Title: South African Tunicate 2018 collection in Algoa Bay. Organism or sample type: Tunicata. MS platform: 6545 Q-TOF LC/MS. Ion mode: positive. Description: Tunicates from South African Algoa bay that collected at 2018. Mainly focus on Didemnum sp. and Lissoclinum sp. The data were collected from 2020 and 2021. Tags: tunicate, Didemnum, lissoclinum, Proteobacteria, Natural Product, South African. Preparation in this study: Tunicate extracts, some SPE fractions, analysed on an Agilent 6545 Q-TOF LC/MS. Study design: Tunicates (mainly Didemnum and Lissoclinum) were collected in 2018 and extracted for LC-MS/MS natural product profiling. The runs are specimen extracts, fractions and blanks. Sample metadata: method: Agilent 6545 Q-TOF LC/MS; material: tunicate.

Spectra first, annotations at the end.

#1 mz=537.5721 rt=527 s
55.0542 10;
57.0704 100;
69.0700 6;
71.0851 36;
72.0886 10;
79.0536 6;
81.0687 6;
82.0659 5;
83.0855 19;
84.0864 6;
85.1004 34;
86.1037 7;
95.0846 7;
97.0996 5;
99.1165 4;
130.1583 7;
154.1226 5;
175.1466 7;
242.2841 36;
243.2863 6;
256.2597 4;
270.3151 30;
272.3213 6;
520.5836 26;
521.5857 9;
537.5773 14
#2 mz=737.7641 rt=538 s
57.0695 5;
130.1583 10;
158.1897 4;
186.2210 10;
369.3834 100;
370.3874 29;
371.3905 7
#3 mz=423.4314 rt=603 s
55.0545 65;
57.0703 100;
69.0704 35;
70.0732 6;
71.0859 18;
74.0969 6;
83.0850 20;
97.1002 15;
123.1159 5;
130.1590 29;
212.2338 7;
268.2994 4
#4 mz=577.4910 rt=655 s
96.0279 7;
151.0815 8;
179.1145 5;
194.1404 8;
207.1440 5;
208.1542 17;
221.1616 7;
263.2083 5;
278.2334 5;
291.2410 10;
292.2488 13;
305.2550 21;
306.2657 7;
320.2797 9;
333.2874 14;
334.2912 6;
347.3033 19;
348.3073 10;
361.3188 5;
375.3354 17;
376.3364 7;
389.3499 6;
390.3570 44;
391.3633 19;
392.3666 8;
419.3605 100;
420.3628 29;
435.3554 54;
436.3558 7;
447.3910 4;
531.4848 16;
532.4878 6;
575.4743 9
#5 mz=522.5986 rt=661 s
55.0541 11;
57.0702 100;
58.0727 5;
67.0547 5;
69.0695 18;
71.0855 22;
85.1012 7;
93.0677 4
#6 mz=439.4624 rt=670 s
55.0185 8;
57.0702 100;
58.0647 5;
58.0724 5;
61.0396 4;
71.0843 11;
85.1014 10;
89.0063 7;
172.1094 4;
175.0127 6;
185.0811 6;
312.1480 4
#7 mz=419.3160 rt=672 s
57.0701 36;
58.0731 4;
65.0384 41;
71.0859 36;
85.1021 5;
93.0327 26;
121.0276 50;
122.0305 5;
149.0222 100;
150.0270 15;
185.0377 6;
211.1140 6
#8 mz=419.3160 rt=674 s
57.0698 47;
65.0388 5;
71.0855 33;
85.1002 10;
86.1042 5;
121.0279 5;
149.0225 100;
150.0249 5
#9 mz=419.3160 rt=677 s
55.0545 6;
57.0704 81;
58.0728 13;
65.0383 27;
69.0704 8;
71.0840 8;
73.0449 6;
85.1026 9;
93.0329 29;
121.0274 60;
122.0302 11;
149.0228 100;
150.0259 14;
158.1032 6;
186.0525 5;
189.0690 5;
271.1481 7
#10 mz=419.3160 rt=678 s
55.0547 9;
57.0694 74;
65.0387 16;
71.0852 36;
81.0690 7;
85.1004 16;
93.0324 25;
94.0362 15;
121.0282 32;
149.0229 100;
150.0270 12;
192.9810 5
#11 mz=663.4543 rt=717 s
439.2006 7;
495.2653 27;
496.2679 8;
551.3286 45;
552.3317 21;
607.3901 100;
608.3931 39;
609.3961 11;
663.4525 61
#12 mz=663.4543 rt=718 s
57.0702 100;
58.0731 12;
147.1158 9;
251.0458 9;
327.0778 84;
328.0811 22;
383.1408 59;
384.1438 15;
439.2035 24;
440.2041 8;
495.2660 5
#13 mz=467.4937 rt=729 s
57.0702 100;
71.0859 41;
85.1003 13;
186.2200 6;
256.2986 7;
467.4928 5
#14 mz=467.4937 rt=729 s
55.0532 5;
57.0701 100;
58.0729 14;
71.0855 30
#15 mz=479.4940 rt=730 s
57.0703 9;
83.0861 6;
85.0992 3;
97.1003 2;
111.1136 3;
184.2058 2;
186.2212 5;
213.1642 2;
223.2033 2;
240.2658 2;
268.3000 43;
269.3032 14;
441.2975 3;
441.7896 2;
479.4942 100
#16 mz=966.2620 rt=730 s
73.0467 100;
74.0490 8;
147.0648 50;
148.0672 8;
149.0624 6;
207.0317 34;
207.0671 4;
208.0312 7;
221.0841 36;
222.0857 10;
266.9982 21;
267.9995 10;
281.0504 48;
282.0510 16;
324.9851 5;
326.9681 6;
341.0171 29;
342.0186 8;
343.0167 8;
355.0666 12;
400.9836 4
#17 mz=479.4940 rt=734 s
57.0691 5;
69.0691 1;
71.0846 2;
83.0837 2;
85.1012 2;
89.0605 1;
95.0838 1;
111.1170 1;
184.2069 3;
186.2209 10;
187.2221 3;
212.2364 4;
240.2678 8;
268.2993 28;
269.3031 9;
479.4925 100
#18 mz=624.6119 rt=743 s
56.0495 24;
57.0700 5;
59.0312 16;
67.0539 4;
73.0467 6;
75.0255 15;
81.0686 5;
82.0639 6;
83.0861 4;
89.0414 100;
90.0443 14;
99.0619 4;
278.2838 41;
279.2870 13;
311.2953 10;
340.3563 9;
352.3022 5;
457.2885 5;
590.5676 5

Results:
1 (537.5721): Likely formula C35H72N2O ([M+H]+, ion C35H73N2O+).
Structure candidates for C35H72N2O [M+H]+, most likely first: 0.44 1-hexadecyl-3-octadecylurea, CCCCCCCCCCCCCCCCCCNC(=O)NCCCCCCCCCCCCCCCC; 0.56 not listed
Assigned peaks: 55.0542: C4H7+; 57.0704: C4H9+; 69.0700: C5H9+; 71.0851: C5H11+; 79.0536: C6H7+; 81.0687: C6H9+; 83.0855: C6H11+; 85.1004: C6H13+; 95.0846: C7H11+; 99.1165: C7H15+; 130.1583: C8H20N+; 154.1226: C9H16NO+; 175.1466: C13H19+; 242.2841: C16H36N+; 270.3151: C18H40N+
2 (737.7641): Unknown.
3 (423.4314): Likely formula C27H54N2O ([M+H]+, ion C27H55N2O+).
Assigned peaks: 55.0545: C4H7+; 57.0703: C4H9+; 69.0704: C5H9+; 71.0859: C5H11+; 74.0969: C4H12N+; 83.0850: C6H11+; 97.1002: C7H13+; 123.1159: C9H15+; 130.1590: C8H20N+; 268.2994: C18H38N+
4 (577.4910): Unassigned.
5 (522.5986): Composition C36H76N+; not identified further. Class: Organonitrogen compounds.
Assigned peaks: 55.0541: C4H7+; 57.0702: C4H9+; 69.0695: C5H9+; 71.0855: C5H11+; 85.1012: C6H13+
6 (439.4624): Likely formula C28H58N2O ([M+H]+, ion C28H59N2O+).
Structure candidates for C28H58N2O [M+H]+, most likely first: 0.10 CCCCCCCCCCCCCCCNC(=O)NCCCCCCCCCCCC (in silico); 0.05 CCCCCCCCCCCCCCCCNC(=O)NCCCCCCCCCCC (in silico); 0.85 not listed
Assigned peaks: 55.0185: C3H3O+; 57.0702: C4H9+; 58.0647: C3H8N+; 85.1014: C6H13+
7 (419.3160): Level 2: Diisononyl phthalate | C26H42O4 | [M+H]+ | CC(C)CCCCCCOC(=O)c1ccccc1C(=O)OCCCCCCC(C)C Regioisomers cannot be ruled out by MS2. Class: Benzenoids > Benzene and substituted derivatives.
Assigned peaks: 57.0701: C4H9+; 65.0384: C5H5+; 71.0859: C5H11+; 93.0327: C6H5O+; 121.0276: C7H5O2+; 149.0222: C8H5O3+
8 (419.3160): Diisononyl phthalate, C26H42O4, [M+H]+, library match (level 2). SMILES CC(C)CCCCCCOC(=O)c1ccccc1C(=O)OCCCCCCC(C)C Isomers are not excluded. Compound class: Benzenoids / Benzene and substituted derivatives.
Assigned peaks: 57.0698: C4H9+; 65.0388: C5H5+; 71.0855: C5H11+; 85.1002: C6H13+; 121.0279: C7H5O2+; 149.0225: C8H5O3+
9 (419.3160): Formula C26H42O4, ion [M+H]+. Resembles Diisononyl phthalate (CC(C)CCCCCCOC(=O)c1ccccc1C(=O)OCCCCCCC(C)C) but not peak for peak; possibly an isomer. Compound class: Benzene and substituted derivatives.
Assigned peaks: 57.0704: C4H9+; 65.0383: C5H5+; 93.0329: C6H5O+; 121.0274: C7H5O2+; 149.0228: C8H5O3+
10 (419.3160): [M+H]+, C26H42O4, CC(C)CCCCCCOC(=O)c1ccccc1C(=O)OCCCCCCC(C)C, Diisononyl phthalate [level 2] Isomers are not excluded. Belongs to Benzene and substituted derivatives.
Assigned peaks: 57.0694: C4H9+; 65.0387: C5H5+; 71.0852: C5H11+; 85.1004: C6H13+; 93.0324: C6H5O+; 121.0282: C7H5O2+; 149.0229: C8H5O3+
11 (663.4543): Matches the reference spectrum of Tris(2,4-di-tert-butylphenyl)phosphate. Formula C42H63O4P, ion [M+H]+, structure CC(C)(C)c1ccc(OP(=O)(Oc2ccc(C(C)(C)C)cc2C(C)(C)C)Oc2ccc(C(C)(C)C)cc2C(C)(C)C)c(C(C)(C)C)c1. (Organic acids and derivatives > Organic phosphoric acids and derivatives).
Assigned peaks: 439.2006: C26H32O4P+; 495.2653: C30H40O4P+; 551.3286: C34H48O4P+; 607.3901: C38H56O4P+ (C4H8 lost); 663.4525: C42H64O4P+ precursor
12 (663.4543): Likely formula C42H63O4P ([M+H]+, ion C42H64O4P+). Class: Organic phosphoric acids and derivatives.
Structure candidates for C42H63O4P [M+H]+, most likely first: 0.46 Tris(2,4-di-tert-butylphenyl)phosphate, CC(C)(C)c1ccc(OP(=O)(Oc2ccc(C(C)(C)C)cc2C(C)(C)C)Oc2ccc(C(C)(C)C)cc2C(C)(C)C)c(C(C)(C)C)c1; 0.05 tris[2-(2,4,4-trimethylpentan-2-yl)phenyl] phosphate, CC(C)(C)CC(C)(C)c1ccccc1OP(=O)(Oc1ccccc1C(C)(C)CC(C)(C)C)Oc1ccccc1C(C)(C)CC(C)(C)C; 0.49 not listed
Assigned peaks: 57.0702: C4H9+; 147.1158: C11H15+; 251.0458: C12H12O4P+; 383.1408: C22H24O4P+; 439.2035: C26H32O4P+; 495.2660: C30H40O4P+
13 (467.4937): Composition C30H63N2O+; not identified further.
Assigned peaks: 57.0702: C4H9+; 71.0859: C5H11+; 85.1003: C6H13+; 186.2200: C12H28N+; 256.2986: C17H38N+; 467.4928: C30H63N2O+ precursor
14 (467.4937): Composition C30H63N2O+; not identified further.
Assigned peaks: 55.0532: C4H7+; 57.0701: C4H9+; 71.0855: C5H11+
15 (479.4940): Likely formula C31H62N2O ([M+H]+, ion C31H63N2O+).
Structure candidates for C31H62N2O [M+H]+, most likely first: 0.18 CCCCCCCCC=CCCCCCCCCNC(=O)NCCCCCCCCCCCC (in silico); 0.82 not listed
Assigned peaks: 57.0703: C4H9+; 83.0861: C6H11+; 97.1003: C7H13+; 184.2058: C12H26N+; 186.2212: C12H28N+; 268.3000: C18H38N+; 479.4942: C31H63N2O+ precursor
16 (966.2620): Unknown.
17 (479.4940): Likely formula C31H62N2O ([M+H]+, ion C31H63N2O+).
Structure candidates for C31H62N2O [M+H]+, most likely first: 0.18 CCCCCCCCC=CCCCCCCCCNC(=O)NCCCCCCCCCCCC (in silico); 0.82 not listed
Assigned peaks: 57.0691: C4H9+; 69.0691: C5H9+; 71.0846: C5H11+; 85.1012: C6H13+; 111.1170: C8H15+; 186.2209: C12H28N+; 212.2364: C14H30N+; 240.2678: C16H34N+; 268.2993: C18H38N+; 479.4925: C31H63N2O+ precursor
18 (624.6119): Unknown.
